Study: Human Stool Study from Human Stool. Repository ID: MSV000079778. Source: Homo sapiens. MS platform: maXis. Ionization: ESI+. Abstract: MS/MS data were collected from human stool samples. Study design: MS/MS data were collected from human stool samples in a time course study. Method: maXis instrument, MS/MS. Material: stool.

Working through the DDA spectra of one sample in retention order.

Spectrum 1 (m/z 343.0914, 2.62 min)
> 120.079 ... 0.06 C8H10N+
> 148.036 ... 0.07
> 166.050 ... 0.08 C8H8NO3+
> 187.108 ... 0.09
> 263.080 ... 0.19 C16H11N2O2+
> 279.075 ... 0.23 C16H11N2O3+
> 307.070 ... 1.00 C17H11N2O4+
> 308.071 ... 0.21
> 325.079 ... 0.54 C17H13N2O5+
> 326.085 ... 0.06
Assignment: Ion C17H15N2O6+, likely [M+H]+ of C17H14N2O6; structure open. Confidence 0.82.

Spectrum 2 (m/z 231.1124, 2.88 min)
> 130.065 ... 0.24 C9H8N+
> 143.072 ... 0.61
> 144.078 ... 0.25
> 146.059 ... 0.18 C9H8NO+
> 154.062 ... 0.19
> 156.080 ... 0.16 C11H10N+
> 157.088 ... 0.16
> 158.095 ... 1.00 C11H12N+
> 159.099 ... 0.22
> 168.079 ... 0.32 C12H10N+
Assignment: C13H14N2O2, [M+H]+: Tetrahydroharman-3-carboxylic acid or an isomer (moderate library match). C(=O)(O)C1Cc2c([nH]c3ccccc23)C(C)N1. (Alkaloids and derivatives / Harmala alkaloids)

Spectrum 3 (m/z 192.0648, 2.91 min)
> 91.052 ... 0.04 C7H7+
> 101.037 ... 0.04 C8H5+
> 104.049 ... 0.07 C7H6N+
> 118.064 ... 0.16 C8H8N+
> 128.049 ... 0.89 C9H6N+
> 129.053 ... 0.15
> 132.043 ... 0.21 C8H6NO+
> 135.044 ... 0.03
> 146.059 ... 1.00 C9H8NO+
> 147.063 ... 0.14
Assignment: [M+H]+ of C10H9NO3. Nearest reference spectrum (2-oxo-2,3-dihydro-1H-indol-3-yl)acetic acid, O=C(O)CC1C(O)=Nc2ccccc21; the fit is partial, so an isomer is as likely. Ambiguous: 2-oxo-1,2,3,4-tetrahydroquinoline-4-carboxylic acid (O=C1CC(C(=O)O)c2ccccc2N1) fits too. Belongs to Indoles and derivatives.

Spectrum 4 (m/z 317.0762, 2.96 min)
> 108.044 ... 0.32 C6H6NO+
> 136.039 ... 0.64 C7H6NO2+
> 146.022 ... 0.24
> 148.038 ... 0.12 C8H6NO2+
> 219.111 ... 0.14
> 281.055 ... 1.00 C15H9N2O4+
> 282.057 ... 0.14
> 299.066 ... 0.79 C15H11N2O5+
> 300.069 ... 0.17
> 317.076 ... 0.14 C15H13N2O6+ precursor
Assignment: Ion C15H13N2O6+, likely [M+H]+ of C15H12N2O6; structure open. Class: Benzene and substituted derivatives. Confidence 0.98.

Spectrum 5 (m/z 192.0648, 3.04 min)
> 101.039 ... 0.03 C8H5+
> 104.049 ... 0.02 C7H6N+
> 117.060 ... 0.02
> 118.065 ... 0.06 C8H8N+
> 128.049 ... 0.92 C9H6N+
> 129.051 ... 0.10
> 132.044 ... 0.20 C8H6NO+ (*C1C(O)=Nc2ccccc21)
> 133.047 ... 0.03
> 146.059 ... 1.00 C9H8NO+
> 147.062 ... 0.12
Assignment: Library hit: (2-oxo-2,3-dihydro-1H-indol-3-yl)acetic acid; C10H9NO3; [M+H]+; O=C(O)CC1C(O)=Nc2ccccc21. (Organoheterocyclic compounds > Indoles and derivatives)

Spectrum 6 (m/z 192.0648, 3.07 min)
> 101.039 ... 0.04 C8H5+
> 104.049 ... 0.03 C7H6N+
> 117.058 ... 0.03
> 118.065 ... 0.07 C8H8N+
> 128.049 ... 0.95 C9H6N+
> 129.052 ... 0.10
> 132.044 ... 0.25 C8H6NO+ (*C1C(O)=Nc2ccccc21)
> 133.048 ... 0.06
> 146.059 ... 1.00 C9H8NO+
> 147.063 ... 0.11
Assignment: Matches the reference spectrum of (2-oxo-2,3-dihydro-1H-indol-3-yl)acetic acid. Formula C10H9NO3, ion [M+H]+, structure O=C(O)CC1C(O)=Nc2ccccc21. (Indoles and derivatives)

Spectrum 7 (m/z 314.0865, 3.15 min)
> 120.044 ... 0.16 C7H6NO+
> 135.032 ... 0.03
> 148.039 ... 1.00 C8H6NO2+
> 149.041 ... 0.11
> 166.049 ... 0.54 C8H8NO3+
> 167.052 ... 0.04
> 180.065 ... 0.06 C9H10NO3+
> 296.077 ... 0.03
> 297.070 ... 0.04
> 299.101 ... 0.10
Assignment: Ion C13H16NO8+, likely [M+H]+ of C13H15NO8; structure open. Confidence 0.98.

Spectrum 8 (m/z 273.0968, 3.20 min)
> 131.060 ... 0.15 C8H7N2+
> 158.070 ... 0.26 C9H8N3+
> 159.054 ... 0.17 C9H7N2O+
> 186.065 ... 0.27 C10H8N3O+
> 202.060 ... 0.36 C10H8N3O2+
> 214.060 ... 0.32 C11H8N3O2+
> 228.040 ... 0.33 C11H6N3O3+
> 246.050 ... 0.19
> 255.086 ... 1.00 C13H11N4O2+
> 256.089 ... 0.17
Assignment: Ion C13H13N4O3+, likely [M+H]+ of C13H12N4O3; structure open. Confidence 0.92.

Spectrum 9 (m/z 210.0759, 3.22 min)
> 108.044 ... 0.64 C6H6NO+
> 109.048 ... 0.04
> 110.059 ... 0.04
> 136.039 ... 1.00 C7H6NO2+
> 136.072 ... 0.03
> 137.042 ... 0.11
> 164.070 ... 0.05 C9H10NO2+
> 192.065 ... 0.43 C10H10NO3+
> 193.069 ... 0.06
> 210.076 ... 0.03 C10H12NO4+ precursor
Assignment: Composition C10H12NO4+; not identified further. Class: Benzene and substituted derivatives. Confidence 1.00.

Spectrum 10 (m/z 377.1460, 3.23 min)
> 120.079 ... 0.05 C8H10N+
> 172.086 ... 0.17 C10H10N3+
> 198.066 ... 0.08 C11H8N3O+
> 200.081 ... 0.09 C11H10N3O+
> 216.075 ... 0.11 C11H10N3O2+
> 223.106 ... 0.07 C11H15N2O3+
> 243.087 ... 1.00
> 244.089 ... 0.11
> 359.136 ... 0.06 C17H19N4O5+
> 377.145 ... 0.26 C17H21N4O6+ precursor
Assignment: [M+H]+ of C17H20N4O6: Riboflavin, Cc1cc2nc3c(=O)[nH]c(=O)nc-3n(CC(O)C(O)C(O)CO)c2cc1C. Class: Pteridines and derivatives. Confidence 0.91.
Ranked candidates for C17H20N4O6 [M+H]+: 0.91 Riboflavin, Cc1cc2nc3c(=O)[nH]c(=O)nc-3n(CC(O)C(O)C(O)CO)c2cc1C | 0.09 other

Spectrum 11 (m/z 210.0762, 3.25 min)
> 108.045 ... 0.78 C6H6NO+
> 109.028 ... 0.03
> 109.047 ... 0.05
> 110.060 ... 0.07 C6H8NO+
> 136.039 ... 1.00 C7H6NO2+
> 137.042 ... 0.11
> 164.071 ... 0.05 C9H10NO2+
> 192.065 ... 0.38 C10H10NO3+
> 193.069 ... 0.06
> 210.074 ... 0.03 C10H12NO4+ precursor
Assignment: Composition C10H12NO4+; not identified further. Class: Benzene and substituted derivatives. Confidence 1.00.

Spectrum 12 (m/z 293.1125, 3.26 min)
> 174.055 ... 0.05 C10H8NO2+
> 214.084 ... 0.10 C13H12NO2+
> 230.080 ... 0.07 C13H12NO3+
> 231.087 ... 0.08
> 232.095 ... 0.13 C13H14NO3+
> 258.075 ... 1.00 C14H12NO4+
> 259.079 ... 0.21
> 275.100 ... 0.41 C14H15N2O4+
> 276.089 ... 0.23
> 293.112 ... 0.08 C14H17N2O5+ precursor
Assignment: Composition C14H17N2O5+; not identified further. Confidence 1.00.
